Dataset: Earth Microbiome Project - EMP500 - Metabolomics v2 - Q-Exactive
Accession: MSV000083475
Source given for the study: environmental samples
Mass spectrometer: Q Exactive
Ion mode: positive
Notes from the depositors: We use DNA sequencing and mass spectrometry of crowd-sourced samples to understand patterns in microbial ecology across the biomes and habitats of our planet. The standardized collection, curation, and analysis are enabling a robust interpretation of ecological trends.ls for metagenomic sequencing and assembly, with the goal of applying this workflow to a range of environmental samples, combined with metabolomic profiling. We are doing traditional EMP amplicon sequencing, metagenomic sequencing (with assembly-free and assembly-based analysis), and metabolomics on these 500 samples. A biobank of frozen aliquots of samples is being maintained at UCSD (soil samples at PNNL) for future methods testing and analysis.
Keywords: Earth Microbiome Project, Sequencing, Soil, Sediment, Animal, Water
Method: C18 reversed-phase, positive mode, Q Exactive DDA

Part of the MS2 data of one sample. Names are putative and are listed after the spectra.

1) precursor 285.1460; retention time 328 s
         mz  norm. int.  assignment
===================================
    57.0340         385    C3H5O+
    57.0704         999     C4H9+
    67.0546         232     C5H7+
    69.0703         347     C5H9+
    71.0858         883    C5H11+
    81.0699         313     C6H9+
    85.1012         531    C6H13+
    95.0855         759 C7H11+ (loss of C9H11NaO3)
   109.1012         327 C8H13+ (loss of C8H9NaO3)
   285.1465         549 C16H22NaO3+ precursor
2) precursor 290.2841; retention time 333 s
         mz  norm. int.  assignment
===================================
    69.0702         575     C5H9+
    95.0854          27 C7H11+ (loss of C13H25N)
    98.0964         546 C6H12N+ (loss of C14H24)
   109.1014          45 C8H13+ (loss of C12H23N)
   123.1169          31 C9H15+ (loss of C11H21N)
   135.1167          31 C10H15+ (loss of C10H21N)
   149.1324          56 C11H17+ (loss of C9H19N)
   205.1948          51 C15H25+ (loss of C5H11N)
   290.2841         999 C20H36N+ precursor
3) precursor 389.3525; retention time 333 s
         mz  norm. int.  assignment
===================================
    72.0810          58   C4H10N+
    84.0809         350   C5H10N+
   100.0757          95  C5H10NO+
   101.1075          55  C5H13N2+
   109.1011          65    C8H13+
   129.1022         361 C6H13N2O+
   138.1274          60   C9H16N+
   169.1699          65 C10H21N2+
   197.1648         500 C11H21N2O+ (loss of C14H24)
   389.3527         999 C25H45N2O+ precursor

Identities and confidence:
1 (285.1460): Composition C16H22NaO3+; not identified further. Another ion of the same compound would help confirm this.
2 (290.2841): Composition C20H36N+; not identified further.
3 (389.3525): Ion formula probably C25H45N2O+. Estimated probability 0.81.
